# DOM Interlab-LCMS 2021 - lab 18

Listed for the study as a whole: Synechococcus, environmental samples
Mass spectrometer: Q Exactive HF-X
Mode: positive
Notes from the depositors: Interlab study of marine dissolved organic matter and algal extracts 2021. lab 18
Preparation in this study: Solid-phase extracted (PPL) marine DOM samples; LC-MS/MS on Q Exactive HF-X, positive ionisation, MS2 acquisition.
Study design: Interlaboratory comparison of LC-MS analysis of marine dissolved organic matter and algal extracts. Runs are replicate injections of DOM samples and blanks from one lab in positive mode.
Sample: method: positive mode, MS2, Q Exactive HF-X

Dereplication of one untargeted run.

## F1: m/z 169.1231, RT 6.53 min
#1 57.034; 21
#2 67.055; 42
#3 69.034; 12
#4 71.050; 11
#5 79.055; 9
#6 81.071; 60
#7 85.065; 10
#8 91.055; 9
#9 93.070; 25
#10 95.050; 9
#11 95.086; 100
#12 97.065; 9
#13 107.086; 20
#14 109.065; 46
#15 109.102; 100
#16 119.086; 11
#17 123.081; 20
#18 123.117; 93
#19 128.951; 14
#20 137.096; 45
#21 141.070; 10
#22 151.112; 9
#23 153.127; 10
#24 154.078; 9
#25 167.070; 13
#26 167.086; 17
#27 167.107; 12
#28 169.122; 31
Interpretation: Ion formula C10H17O2+; adduct and structure open. (p = 1.00).
Assigned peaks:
57.034 = C3H5O+
67.055 = C5H7+
69.034 = C4H5O+
71.050 = C4H7O+ loss of C6H10O
79.055 = C6H7+ loss of C4H10O2
81.071 = C6H9+ loss of C4H8O2
85.065 = C5H9O+ loss of C5H8O
91.055 = C7H7+ loss of C3H10O2
93.070 = C7H9+ loss of C3H8O2
95.050 = C6H7O+ loss of C4H10O
95.086 = C7H11+ loss of C3H6O2
97.065 = C6H9O+ loss of C4H8O
107.086 = C8H11+ loss of C2H6O2
109.065 = C7H9O+ loss of C3H8O
109.102 = C8H13+ loss of C2H4O2
119.086 = C9H11+ loss of CH6O2
123.081 = C8H11O+ loss of C2H6O
123.117 = C9H15+ loss of CH2O2
137.096 = C9H13O+ loss of CH4O
151.112 = C10H15O+ loss of H2O
169.122 = precursor

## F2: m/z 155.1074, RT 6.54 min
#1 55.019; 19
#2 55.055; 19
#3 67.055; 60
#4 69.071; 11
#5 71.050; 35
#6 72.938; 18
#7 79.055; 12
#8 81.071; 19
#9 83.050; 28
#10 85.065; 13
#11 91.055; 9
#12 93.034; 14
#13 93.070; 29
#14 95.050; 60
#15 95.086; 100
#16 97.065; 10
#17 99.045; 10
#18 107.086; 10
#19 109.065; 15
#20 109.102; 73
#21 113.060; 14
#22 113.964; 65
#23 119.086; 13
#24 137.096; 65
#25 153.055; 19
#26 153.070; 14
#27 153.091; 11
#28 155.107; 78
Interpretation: Ion formula C9H15O2+; adduct and structure open. (p = 1.00).
Assigned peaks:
55.019 = C3H3O+
55.055 = C4H7+
67.055 = C5H7+ loss of C4H8O2
69.071 = C5H9+ loss of C4H6O2
71.050 = C4H7O+ loss of C5H8O
79.055 = C6H7+ loss of C3H8O2
81.071 = C6H9+ loss of C3H6O2
83.050 = C5H7O+ loss of C4H8O
85.065 = C5H9O+ loss of C4H6O
91.055 = C7H7+ loss of C2H8O2
93.034 = C6H5O+ loss of C3H10O
93.070 = C7H9+ loss of C2H6O2
95.050 = C6H7O+ loss of C3H8O
95.086 = C7H11+ loss of C2H4O2
97.065 = C6H9O+ loss of C3H6O
99.045 = C5H7O2+ loss of C4H8
107.086 = C8H11+ loss of CH4O2
109.065 = C7H9O+ loss of C2H6O
109.102 = C8H13+ loss of CH2O2
113.060 = C6H9O2+ loss of C3H6
119.086 = C9H11+ loss of 2 H2O
137.096 = C9H13O+ loss of H2O
155.107 = precursor

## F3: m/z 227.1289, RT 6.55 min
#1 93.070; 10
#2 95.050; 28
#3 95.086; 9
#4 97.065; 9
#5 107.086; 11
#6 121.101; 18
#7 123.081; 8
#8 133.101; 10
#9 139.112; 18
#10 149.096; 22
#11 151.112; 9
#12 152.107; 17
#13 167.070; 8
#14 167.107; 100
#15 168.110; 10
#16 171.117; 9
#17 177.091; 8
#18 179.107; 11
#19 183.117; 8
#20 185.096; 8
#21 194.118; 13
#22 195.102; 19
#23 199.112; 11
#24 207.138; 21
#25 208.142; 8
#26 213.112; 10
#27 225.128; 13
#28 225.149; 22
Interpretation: Ion formula C12H19O4+; adduct and structure open. (p = 0.98).
Assigned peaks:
93.070 = C7H9+
95.050 = C6H7O+
95.086 = C7H11+
97.065 = C6H9O+
107.086 = C8H11+
121.101 = C9H13+
123.081 = C8H11O+
133.101 = C10H13+ loss of C2H6O4
139.112 = C9H15O+ loss of C3H4O3
149.096 = C10H13O+ loss of C2H6O3
151.112 = C10H15O+ loss of C2H4O3
167.070 = C9H11O3+ loss of C3H8O
167.107 = C10H15O2+ loss of C2H4O2
177.091 = C11H13O2+ loss of CH6O2
179.107 = C11H15O2+ loss of CH4O2
195.102 = C11H15O3+ loss of CH4O
213.112 = C11H17O4+ loss of CH2

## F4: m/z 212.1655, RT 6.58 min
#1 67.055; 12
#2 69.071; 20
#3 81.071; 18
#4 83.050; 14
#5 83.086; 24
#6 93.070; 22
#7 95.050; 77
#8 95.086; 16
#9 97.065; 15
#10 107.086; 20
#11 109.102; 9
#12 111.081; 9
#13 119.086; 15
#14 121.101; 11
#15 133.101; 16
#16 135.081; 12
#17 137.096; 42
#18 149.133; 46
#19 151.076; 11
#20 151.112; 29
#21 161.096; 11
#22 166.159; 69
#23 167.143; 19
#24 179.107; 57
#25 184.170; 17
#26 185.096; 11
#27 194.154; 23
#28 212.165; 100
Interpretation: Ion formula C12H22NO2+; adduct and structure open. (p = 0.98).
Assigned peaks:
67.055 = C5H7+
69.071 = C5H9+
81.071 = C6H9+
83.050 = C5H7O+
83.086 = C6H11+
93.070 = C7H9+
95.050 = C6H7O+
95.086 = C7H11+
97.065 = C6H9O+
107.086 = C8H11+
109.102 = C8H13+
111.081 = C7H11O+
119.086 = C9H11+ loss of C3H11NO2
121.101 = C9H13+ loss of C3H9NO2
133.101 = C10H13+ loss of C2H9NO2
135.081 = C9H11O+ loss of C3H11NO
137.096 = C9H13O+ loss of C3H9NO
149.133 = C11H17+ loss of CH5NO2
151.112 = C10H15O+ loss of C2H7NO
166.159 = C11H20N+ loss of CH2O2
167.143 = C11H19O+ loss of CH3NO
184.170 = C11H22NO+ loss of CO
194.154 = C12H20NO+ loss of H2O
212.165 = precursor

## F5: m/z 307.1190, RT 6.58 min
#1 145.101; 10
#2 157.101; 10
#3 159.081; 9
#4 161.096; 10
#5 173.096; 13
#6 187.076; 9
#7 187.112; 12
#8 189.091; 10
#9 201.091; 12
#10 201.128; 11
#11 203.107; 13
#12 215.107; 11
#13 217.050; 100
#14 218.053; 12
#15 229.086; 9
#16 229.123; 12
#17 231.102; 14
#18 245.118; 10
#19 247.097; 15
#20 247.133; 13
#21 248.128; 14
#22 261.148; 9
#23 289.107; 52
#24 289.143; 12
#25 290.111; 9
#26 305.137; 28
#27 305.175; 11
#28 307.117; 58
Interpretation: C16H19O6+; most likely C16H18O6 as [M+H]+. No structure assigned. (p = 0.87).
Assigned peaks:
145.101 = C11H13+
157.101 = C12H13+
159.081 = C11H11O+
161.096 = C11H13O+
173.096 = C12H13O+
187.076 = C12H11O2+
187.112 = C13H15O+
189.091 = C12H13O2+
201.091 = C13H13O2+
201.128 = C14H17O+
203.107 = C13H15O2+
215.107 = C14H15O2+ loss of C2H4O4
217.050 = C12H9O4+ loss of C4H10O2
229.086 = C14H13O3+ loss of C2H6O3
229.123 = C15H17O2+ loss of CH2O4
231.102 = C14H15O3+ loss of C2H4O3
245.118 = C15H17O3+ loss of CH2O3
247.097 = C14H15O4+ loss of C2H4O2
289.107 = C16H17O5+ loss of H2O
307.117 = precursor

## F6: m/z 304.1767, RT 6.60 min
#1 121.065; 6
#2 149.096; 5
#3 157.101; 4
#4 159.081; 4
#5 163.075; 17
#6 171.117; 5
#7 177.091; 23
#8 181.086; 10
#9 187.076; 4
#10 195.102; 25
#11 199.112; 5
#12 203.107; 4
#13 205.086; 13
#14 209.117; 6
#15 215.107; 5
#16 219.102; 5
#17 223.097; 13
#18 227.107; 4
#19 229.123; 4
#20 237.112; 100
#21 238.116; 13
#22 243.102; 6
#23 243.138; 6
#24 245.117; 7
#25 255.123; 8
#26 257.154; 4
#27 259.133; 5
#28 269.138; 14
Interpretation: C14H26NO6+; most likely C14H22O6 as [M+NH4]+. No structure assigned. (p = 1.00).
Assigned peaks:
121.065 = C8H9O+
149.096 = C10H13O+
157.101 = C12H13+
159.081 = C11H11O+
163.075 = C10H11O2+
171.117 = C13H15+
177.091 = C11H13O2+
187.076 = C12H11O2+
195.102 = C11H15O3+
203.107 = C13H15O2+
205.086 = C12H13O3+ loss of C2H13NO3
209.117 = C12H17O3+ loss of C2H9NO3
215.107 = C14H15O2+ loss of H11NO4
219.102 = C13H15O3+ loss of CH11NO3
223.097 = C12H15O4+ loss of C2H11NO2
237.112 = C13H17O4+ loss of CH9NO2
255.123 = C13H19O5+ loss of CH7NO
269.138 = C14H21O5+ loss of H2O + NH3

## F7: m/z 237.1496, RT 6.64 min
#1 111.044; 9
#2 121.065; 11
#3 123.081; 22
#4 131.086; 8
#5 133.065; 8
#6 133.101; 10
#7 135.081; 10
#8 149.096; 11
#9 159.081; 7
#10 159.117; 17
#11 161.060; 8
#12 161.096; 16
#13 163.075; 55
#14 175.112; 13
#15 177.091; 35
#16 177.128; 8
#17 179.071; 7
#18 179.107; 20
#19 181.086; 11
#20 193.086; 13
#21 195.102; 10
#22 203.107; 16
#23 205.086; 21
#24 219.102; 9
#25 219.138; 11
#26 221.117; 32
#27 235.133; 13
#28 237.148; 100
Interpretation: Ion formula C14H21O3+; adduct and structure open. (p = 1.00).
Assigned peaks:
111.044 = C6H7O2+
121.065 = C8H9O+
123.081 = C8H11O+
131.086 = C10H11+
133.065 = C9H9O+
133.101 = C10H13+
135.081 = C9H11O+
149.096 = C10H13O+ loss of C4H8O2
159.081 = C11H11O+ loss of C3H10O2
159.117 = C12H15+ loss of C2H6O3
161.096 = C11H13O+ loss of C3H8O2
163.075 = C10H11O2+ loss of C4H10O
175.112 = C12H15O+ loss of C2H6O2
177.091 = C11H13O2+ loss of C3H8O
177.128 = C12H17O+ loss of C2H4O2
179.071 = C10H11O3+ loss of C4H10
179.107 = C11H15O2+ loss of C3H6O
181.086 = C10H13O3+ loss of C4H8
193.086 = C11H13O3+ loss of C3H8
195.102 = C11H15O3+ loss of C3H6
203.107 = C13H15O2+ loss of CH6O
219.138 = C14H19O2+ loss of H2O
221.117 = C13H17O3+ loss of CH4
237.148 = precursor

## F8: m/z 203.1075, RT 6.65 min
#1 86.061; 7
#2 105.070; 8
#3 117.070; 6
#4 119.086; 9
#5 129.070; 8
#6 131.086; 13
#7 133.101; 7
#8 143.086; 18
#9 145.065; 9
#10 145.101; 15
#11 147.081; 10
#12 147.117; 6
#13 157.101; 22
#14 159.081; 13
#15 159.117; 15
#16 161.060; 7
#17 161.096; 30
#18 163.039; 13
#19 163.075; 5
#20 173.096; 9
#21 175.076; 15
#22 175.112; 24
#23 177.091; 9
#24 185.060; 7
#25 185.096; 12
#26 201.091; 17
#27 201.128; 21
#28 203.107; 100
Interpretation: Ion formula C13H15O2+; adduct and structure open. (p = 1.00) Co-elutes with F7, which gives this ion as a fragment: possibly formed in the source.
Assigned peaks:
105.070 = C8H9+ loss of C5H6O2
117.070 = C9H9+ loss of C4H6O2
119.086 = C9H11+ loss of C4H4O2
129.070 = C10H9+ loss of C3H6O2
131.086 = C10H11+ loss of C3H4O2
133.101 = C10H13+ loss of C3H2O2
143.086 = C11H11+ loss of C2H4O2
145.065 = C10H9O+ loss of C3H6O
145.101 = C11H13+ loss of C2H2O2
147.081 = C10H11O+ loss of C3H4O
147.117 = C11H15+ loss of C2O2
157.101 = C12H13+ loss of CH2O2
159.081 = C11H11O+ loss of C2H4O
159.117 = C12H15+ loss of CO2
161.060 = C10H9O2+ loss of C3H6
161.096 = C11H13O+ loss of C2H2O
163.075 = C10H11O2+ loss of C3H4
173.096 = C12H13O+ loss of CH2O
175.076 = C11H11O2+ loss of C2H4
175.112 = C12H15O+ loss of CO
177.091 = C11H13O2+ loss of C2H2
185.096 = C13H13O+ loss of H2O
203.107 = precursor

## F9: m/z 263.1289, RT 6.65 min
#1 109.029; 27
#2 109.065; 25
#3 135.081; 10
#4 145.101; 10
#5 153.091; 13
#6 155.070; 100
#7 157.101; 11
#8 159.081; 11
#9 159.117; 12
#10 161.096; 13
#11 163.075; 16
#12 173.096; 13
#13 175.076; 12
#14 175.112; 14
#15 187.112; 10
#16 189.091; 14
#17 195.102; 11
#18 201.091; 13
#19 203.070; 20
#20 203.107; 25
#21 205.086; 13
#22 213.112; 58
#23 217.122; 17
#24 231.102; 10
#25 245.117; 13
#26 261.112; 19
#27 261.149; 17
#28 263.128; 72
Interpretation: Ion formula C15H19O4+; adduct and structure open. (p = 1.00).
Assigned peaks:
109.029 = C6H5O2+
109.065 = C7H9O+
135.081 = C9H11O+
145.101 = C11H13+
153.091 = C9H13O2+
155.070 = C8H11O3+
157.101 = C12H13+
159.081 = C11H11O+
159.117 = C12H15+
161.096 = C11H13O+
163.075 = C10H11O2+
173.096 = C12H13O+ loss of C3H6O3
175.076 = C11H11O2+ loss of C4H8O2
175.112 = C12H15O+ loss of C3H4O3
187.112 = C13H15O+ loss of C2H4O3
189.091 = C12H13O2+ loss of C3H6O2
195.102 = C11H15O3+ loss of C4H4O
201.091 = C13H13O2+ loss of C2H6O2
203.070 = C12H11O3+ loss of C3H8O
203.107 = C13H15O2+ loss of C2H4O2
205.086 = C12H13O3+ loss of C3H6O
213.112 = C11H17O4+ loss of C4H2
217.122 = C14H17O2+ loss of CH2O2
231.102 = C14H15O3+ loss of CH4O
245.117 = C15H17O3+ loss of H2O
263.128 = precursor

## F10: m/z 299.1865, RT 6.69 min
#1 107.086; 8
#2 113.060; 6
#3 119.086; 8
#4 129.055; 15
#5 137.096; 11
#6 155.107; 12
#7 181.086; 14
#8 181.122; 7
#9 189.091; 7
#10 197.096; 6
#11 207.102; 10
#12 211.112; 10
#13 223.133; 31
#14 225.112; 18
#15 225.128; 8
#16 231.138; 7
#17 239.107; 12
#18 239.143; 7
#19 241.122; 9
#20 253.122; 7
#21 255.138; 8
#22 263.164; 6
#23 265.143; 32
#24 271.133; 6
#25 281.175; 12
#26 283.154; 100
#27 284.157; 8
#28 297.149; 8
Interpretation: C16H27O5+; most likely C16H26O5 as [M+H]+. No structure assigned. (p = 0.78).
Assigned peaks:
107.086 = C8H11+
113.060 = C6H9O2+
119.086 = C9H11+
129.055 = C6H9O3+
137.096 = C9H13O+
155.107 = C9H15O2+
181.086 = C10H13O3+
181.122 = C11H17O2+
197.096 = C14H13O+
211.112 = C15H15O+ loss of CH12O4
223.133 = C13H19O3+ loss of C3H8O2
225.112 = C12H17O4+ loss of C4H10O
231.138 = C15H19O2+ loss of CH8O3
263.164 = C16H23O3+ loss of 2 H2O
265.143 = C15H21O4+ loss of CH6O
281.175 = C16H25O4+ loss of H2O
283.154 = C15H23O5+ loss of CH4

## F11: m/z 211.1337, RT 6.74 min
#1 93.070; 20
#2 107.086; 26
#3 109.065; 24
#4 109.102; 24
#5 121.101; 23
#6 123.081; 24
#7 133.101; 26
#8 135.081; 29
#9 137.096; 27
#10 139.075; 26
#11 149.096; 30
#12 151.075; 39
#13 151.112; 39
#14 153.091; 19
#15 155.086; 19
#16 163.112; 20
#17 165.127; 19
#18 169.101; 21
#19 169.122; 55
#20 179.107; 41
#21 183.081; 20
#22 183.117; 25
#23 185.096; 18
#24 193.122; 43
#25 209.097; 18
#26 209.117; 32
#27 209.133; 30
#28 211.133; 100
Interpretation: Ion formula C12H19O3+; adduct and structure open. (p = 0.99).
Assigned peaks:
93.070 = C7H9+
107.086 = C8H11+
109.065 = C7H9O+
109.102 = C8H13+
121.101 = C9H13+ loss of C3H6O3
123.081 = C8H11O+ loss of C4H8O2
133.101 = C10H13+ loss of C2H6O3
135.081 = C9H11O+ loss of C3H8O2
137.096 = C9H13O+ loss of C3H6O2
139.075 = C8H11O2+ loss of C4H8O
149.096 = C10H13O+ loss of C2H6O2
151.075 = C9H11O2+ loss of C3H8O
151.112 = C10H15O+ loss of C2H4O2
153.091 = C9H13O2+ loss of C3H6O
163.112 = C11H15O+ loss of CH4O2
165.127 = C11H17O+ loss of CH2O2
169.122 = C10H17O2+ loss of C2H2O
179.107 = C11H15O2+ loss of CH4O
193.122 = C12H17O2+ loss of H2O
211.133 = precursor

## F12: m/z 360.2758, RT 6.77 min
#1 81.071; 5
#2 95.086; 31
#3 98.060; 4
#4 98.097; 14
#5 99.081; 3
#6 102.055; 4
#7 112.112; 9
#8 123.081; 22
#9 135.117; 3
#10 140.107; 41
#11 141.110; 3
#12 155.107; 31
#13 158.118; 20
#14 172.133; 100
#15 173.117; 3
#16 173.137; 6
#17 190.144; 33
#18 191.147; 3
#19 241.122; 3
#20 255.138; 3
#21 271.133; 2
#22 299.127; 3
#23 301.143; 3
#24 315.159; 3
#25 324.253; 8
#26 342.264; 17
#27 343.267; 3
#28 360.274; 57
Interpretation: C19H38NO5+; most likely C19H37NO5 as [M+H]+. No structure assigned. (p = 0.95).
Assigned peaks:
81.071 = C6H9+
95.086 = C7H11+
98.097 = C6H12N+
112.112 = C7H14N+
123.081 = C8H11O+
140.107 = C8H14NO+
155.107 = C9H15O2+
158.118 = C8H16NO2+
172.133 = C9H18NO2+
190.144 = C9H20NO3+
324.253 = C19H34NO3+ loss of 2 H2O
342.264 = C19H36NO4+ loss of H2O
360.274 = precursor

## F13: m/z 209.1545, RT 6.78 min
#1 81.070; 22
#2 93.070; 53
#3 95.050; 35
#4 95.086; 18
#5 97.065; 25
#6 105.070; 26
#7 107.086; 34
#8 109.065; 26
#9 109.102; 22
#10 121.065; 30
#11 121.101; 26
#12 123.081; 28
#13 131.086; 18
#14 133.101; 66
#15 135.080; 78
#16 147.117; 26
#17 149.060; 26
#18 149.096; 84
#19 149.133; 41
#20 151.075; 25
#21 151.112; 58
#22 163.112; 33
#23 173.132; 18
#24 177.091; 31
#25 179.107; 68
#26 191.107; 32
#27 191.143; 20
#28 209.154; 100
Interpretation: Ion formula C13H21O2+; adduct and structure open. (p = 1.00).
Assigned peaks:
81.070 = C6H9+
93.070 = C7H9+
95.050 = C6H7O+
95.086 = C7H11+
97.065 = C6H9O+
105.070 = C8H9+
107.086 = C8H11+
109.065 = C7H9O+
109.102 = C8H13+
121.065 = C8H9O+ loss of C5H12O
121.101 = C9H13+ loss of C4H8O2
123.081 = C8H11O+ loss of C5H10O
131.086 = C10H11+ loss of C3H10O2
133.101 = C10H13+ loss of C3H8O2
135.080 = C9H11O+ loss of C4H10O
147.117 = C11H15+ loss of C2H6O2
149.096 = C10H13O+ loss of C3H8O
149.133 = C11H17+ loss of C2H4O2
151.075 = C9H11O2+ loss of C4H10
151.112 = C10H15O+ loss of C3H6O
163.112 = C11H15O+ loss of C2H6O
173.132 = C13H17+ loss of 2 H2O
179.107 = C11H15O2+ loss of C2H6
191.143 = C13H19O+ loss of H2O
209.154 = precursor

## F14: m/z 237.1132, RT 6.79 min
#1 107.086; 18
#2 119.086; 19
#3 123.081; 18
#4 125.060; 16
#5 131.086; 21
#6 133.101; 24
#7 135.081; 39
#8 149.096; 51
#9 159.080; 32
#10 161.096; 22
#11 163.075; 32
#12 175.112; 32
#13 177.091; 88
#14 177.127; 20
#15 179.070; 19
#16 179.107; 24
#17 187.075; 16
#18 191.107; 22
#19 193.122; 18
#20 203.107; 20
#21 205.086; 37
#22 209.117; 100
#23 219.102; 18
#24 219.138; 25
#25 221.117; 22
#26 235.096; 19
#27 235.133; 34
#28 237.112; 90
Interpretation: Ion formula C13H17O4+; adduct and structure open. (p = 0.99).
Assigned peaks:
107.086 = C8H11+
119.086 = C9H11+
123.081 = C8H11O+
125.060 = C7H9O2+
131.086 = C10H11+
133.101 = C10H13+
135.081 = C9H11O+
149.096 = C10H13O+ loss of C3H4O3
159.080 = C11H11O+ loss of C2H6O3
161.096 = C11H13O+ loss of C2H4O3
163.075 = C10H11O2+ loss of C3H6O2
175.112 = C12H15O+ loss of CH2O3
177.091 = C11H13O2+ loss of C2H4O2
179.070 = C10H11O3+ loss of C3H6O
179.107 = C11H15O2+ loss of C2H2O2
187.075 = C12H11O2+ loss of CH6O2
191.107 = C12H15O2+ loss of CH2O2
193.122 = C12H17O2+ loss of CO2
205.086 = C12H13O3+ loss of CH4O
209.117 = C12H17O3+ loss of CO
219.102 = C13H15O3+ loss of H2O
237.112 = precursor

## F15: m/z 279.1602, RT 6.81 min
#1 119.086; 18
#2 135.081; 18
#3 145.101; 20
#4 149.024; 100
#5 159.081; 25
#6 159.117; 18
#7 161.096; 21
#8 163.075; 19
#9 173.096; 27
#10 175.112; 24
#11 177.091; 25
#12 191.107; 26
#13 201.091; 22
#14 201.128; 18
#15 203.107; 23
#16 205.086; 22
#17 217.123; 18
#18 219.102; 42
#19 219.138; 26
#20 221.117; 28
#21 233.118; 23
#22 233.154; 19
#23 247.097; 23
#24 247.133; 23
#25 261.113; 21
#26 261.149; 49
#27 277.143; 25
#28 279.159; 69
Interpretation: C16H23O4+; most likely C16H22O4 as [M+H]+. No structure assigned. (p = 0.98).
Ranked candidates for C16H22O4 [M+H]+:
Dibutyl phthalate, CCCCOC(=O)c1ccccc1C(=O)OCCCC (15%)
5,7-dimethoxy-8-(1-methoxyethyl)-2,2-dimethylchromene, COc1cc(OC)c(C(C)OC)c2c1C=CC(C)(C)O2 (4%)
Alpiniaterpene A, C=C1CCC(C(C)C(=O)O)C2C=C(C(=O)OC)CCC12 (4%)
something else (77%)
Assigned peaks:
119.086 = C9H11+
135.081 = C9H11O+
145.101 = C11H13+
149.024 = C8H5O3+
159.081 = C11H11O+
159.117 = C12H15+
161.096 = C11H13O+
163.075 = C10H11O2+
173.096 = C12H13O+
175.112 = C12H15O+
177.091 = C11H13O2+
191.107 = C12H15O2+ loss of C4H8O2
201.091 = C13H13O2+ loss of C3H10O2
201.128 = C14H17O+ loss of C2H6O3
203.107 = C13H15O2+ loss of C3H8O2
205.086 = C12H13O3+ loss of C4H10O
217.123 = C14H17O2+ loss of C2H6O2
219.102 = C13H15O3+ loss of C3H8O
219.138 = C14H19O2+ loss of C2H4O2
221.117 = C13H17O3+ loss of C3H6O
233.118 = C14H17O3+ loss of C2H6O
233.154 = C15H21O2+ loss of CH2O2
247.133 = C15H19O3+ loss of CH4O
261.149 = C16H21O3+ loss of H2O
279.159 = precursor

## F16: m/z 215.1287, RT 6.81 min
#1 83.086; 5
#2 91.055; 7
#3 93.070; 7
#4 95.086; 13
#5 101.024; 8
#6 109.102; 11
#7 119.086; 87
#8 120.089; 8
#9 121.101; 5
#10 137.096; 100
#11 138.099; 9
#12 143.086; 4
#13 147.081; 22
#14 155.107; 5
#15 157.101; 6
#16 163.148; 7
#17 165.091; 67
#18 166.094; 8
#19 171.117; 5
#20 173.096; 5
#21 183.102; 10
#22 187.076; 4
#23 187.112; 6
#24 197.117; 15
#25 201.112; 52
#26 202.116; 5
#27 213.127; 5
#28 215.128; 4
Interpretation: Ion formula C11H19O4+; adduct and structure open. (p = 1.00).
Assigned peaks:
83.086 = C6H11+
91.055 = C7H7+
93.070 = C7H9+
95.086 = C7H11+
101.024 = C4H5O3+
109.102 = C8H13+
119.086 = C9H11+ loss of C2H8O4
121.101 = C9H13+ loss of C2H6O4
137.096 = C9H13O+ loss of C2H6O3
147.081 = C10H11O+ loss of CH8O3
155.107 = C9H15O2+ loss of C2H4O2
165.091 = C10H13O2+ loss of CH6O2
183.102 = C10H15O3+ loss of CH4O
197.117 = C11H17O3+ loss of H2O
201.112 = C10H17O4+ loss of CH2
215.128 = precursor

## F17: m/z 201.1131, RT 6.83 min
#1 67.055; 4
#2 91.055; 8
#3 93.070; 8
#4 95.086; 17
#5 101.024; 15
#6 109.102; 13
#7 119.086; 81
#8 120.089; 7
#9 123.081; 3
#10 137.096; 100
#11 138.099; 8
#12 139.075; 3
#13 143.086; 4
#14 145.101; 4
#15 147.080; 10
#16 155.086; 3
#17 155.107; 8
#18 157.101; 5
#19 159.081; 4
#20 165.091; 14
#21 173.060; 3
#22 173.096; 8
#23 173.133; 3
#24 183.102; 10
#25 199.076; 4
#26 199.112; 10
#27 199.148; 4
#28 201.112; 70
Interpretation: Ion formula C10H17O4+; adduct and structure open. (p = 1.00).
Assigned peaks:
67.055 = C5H7+
91.055 = C7H7+
93.070 = C7H9+
95.086 = C7H11+
101.024 = C4H5O3+
109.102 = C8H13+ loss of C2H4O4
119.086 = C9H11+ loss of CH6O4
137.096 = C9H13O+ loss of CH2O2 + H2O
147.080 = C10H11O+ loss of 3 H2O
155.107 = C9H15O2+ loss of CH2O2
165.091 = C10H13O2+ loss of 2 H2O
183.102 = C10H15O3+ loss of H2O
201.112 = precursor

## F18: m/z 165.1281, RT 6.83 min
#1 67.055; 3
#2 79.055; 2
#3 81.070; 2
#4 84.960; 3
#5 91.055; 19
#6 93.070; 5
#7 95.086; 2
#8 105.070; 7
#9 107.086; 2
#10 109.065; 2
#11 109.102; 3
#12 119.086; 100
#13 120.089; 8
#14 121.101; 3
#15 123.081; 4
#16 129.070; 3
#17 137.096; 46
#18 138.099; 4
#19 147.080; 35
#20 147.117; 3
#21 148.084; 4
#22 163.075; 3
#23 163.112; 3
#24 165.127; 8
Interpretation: Ion formula C11H17O+; adduct and structure open. (p = 1.00).
Assigned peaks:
91.055 = C7H7+ loss of C4H10O
93.070 = C7H9+ loss of C4H8O
105.070 = C8H9+ loss of C3H8O
119.086 = C9H11+ loss of C2H6O
137.096 = C9H13O+ loss of C2H4
165.127 = precursor

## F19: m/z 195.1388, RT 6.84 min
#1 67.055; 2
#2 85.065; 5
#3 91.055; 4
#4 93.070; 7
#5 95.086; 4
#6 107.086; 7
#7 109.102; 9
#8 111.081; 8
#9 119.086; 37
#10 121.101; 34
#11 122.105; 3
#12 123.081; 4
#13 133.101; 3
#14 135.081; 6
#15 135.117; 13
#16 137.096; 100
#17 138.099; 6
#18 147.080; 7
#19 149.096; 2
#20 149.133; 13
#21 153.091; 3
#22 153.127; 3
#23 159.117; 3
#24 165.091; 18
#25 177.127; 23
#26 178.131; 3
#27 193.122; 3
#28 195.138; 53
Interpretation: Ion formula C12H19O2+; adduct and structure open. (p = 1.00).
Assigned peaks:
85.065 = C5H9O+
91.055 = C7H7+
93.070 = C7H9+
107.086 = C8H11+ loss of C4H8O2
109.102 = C8H13+ loss of C4H6O2
111.081 = C7H11O+ loss of C5H8O
119.086 = C9H11+ loss of C3H8O2
121.101 = C9H13+ loss of C3H6O2
135.081 = C9H11O+ loss of C3H8O
135.117 = C10H15+ loss of C2H4O2
137.096 = C9H13O+ loss of C3H6O
147.080 = C10H11O+ loss of C2H8O
149.133 = C11H17+ loss of CH2O2
165.091 = C10H13O2+ loss of C2H6
177.127 = C12H17O+ loss of H2O
195.138 = precursor

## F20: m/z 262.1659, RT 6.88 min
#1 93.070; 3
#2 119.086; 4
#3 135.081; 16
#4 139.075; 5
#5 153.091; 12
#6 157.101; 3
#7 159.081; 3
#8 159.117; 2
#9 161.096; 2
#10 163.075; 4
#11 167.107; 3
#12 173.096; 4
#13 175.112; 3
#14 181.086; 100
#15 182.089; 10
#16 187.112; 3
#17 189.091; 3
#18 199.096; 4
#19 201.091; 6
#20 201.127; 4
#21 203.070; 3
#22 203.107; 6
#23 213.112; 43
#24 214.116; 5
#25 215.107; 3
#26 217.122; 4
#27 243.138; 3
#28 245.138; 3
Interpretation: C12H24NO5+; most likely C12H20O5 as [M+NH4]+. No structure assigned. (p = 0.99).
Assigned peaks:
135.081 = C9H11O+
139.075 = C8H11O2+
153.091 = C9H13O2+
163.075 = C10H11O2+ loss of C2H13NO3
181.086 = C10H13O3+ loss of C2H11NO2
199.096 = C10H15O4+ loss of C2H9NO
213.112 = C11H17O4+ loss of CH7NO

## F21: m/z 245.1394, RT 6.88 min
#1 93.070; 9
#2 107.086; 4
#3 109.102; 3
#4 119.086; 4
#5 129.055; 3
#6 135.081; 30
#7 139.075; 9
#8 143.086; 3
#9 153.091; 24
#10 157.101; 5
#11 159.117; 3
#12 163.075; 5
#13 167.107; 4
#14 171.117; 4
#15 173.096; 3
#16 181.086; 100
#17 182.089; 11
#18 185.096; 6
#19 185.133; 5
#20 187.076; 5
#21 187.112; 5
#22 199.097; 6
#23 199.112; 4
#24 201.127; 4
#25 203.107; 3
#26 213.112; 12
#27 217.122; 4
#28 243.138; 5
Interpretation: C12H21O5+; most likely C12H20O5 as [M+H]+. No structure assigned. (p = 0.94).
Assigned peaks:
93.070 = C7H9+
119.086 = C9H11+
135.081 = C9H11O+
139.075 = C8H11O2+
153.091 = C9H13O2+ loss of C3H8O3
163.075 = C10H11O2+ loss of C2H10O3
181.086 = C10H13O3+ loss of C2H8O2
199.097 = C10H15O4+ loss of C2H6O
213.112 = C11H17O4+ loss of CH4O

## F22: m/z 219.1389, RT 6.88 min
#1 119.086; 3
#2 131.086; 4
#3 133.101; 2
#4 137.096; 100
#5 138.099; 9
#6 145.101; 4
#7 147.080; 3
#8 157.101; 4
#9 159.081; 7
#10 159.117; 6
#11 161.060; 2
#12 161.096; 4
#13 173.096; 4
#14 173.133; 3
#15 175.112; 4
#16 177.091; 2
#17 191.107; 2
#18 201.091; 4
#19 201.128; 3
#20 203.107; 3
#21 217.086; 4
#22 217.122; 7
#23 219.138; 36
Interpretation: Ion formula C14H19O2+; adduct and structure open. (p = 1.00).
Assigned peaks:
131.086 = C10H11+ loss of C4H8O2
137.096 = C9H13O+ loss of C5H6O
145.101 = C11H13+ loss of C3H6O2
159.081 = C11H11O+ loss of C3H8O
159.117 = C12H15+ loss of C2H4O2
161.096 = C11H13O+ loss of C3H6O
173.096 = C12H13O+ loss of C2H6O
175.112 = C12H15O+ loss of C2H4O
219.138 = precursor
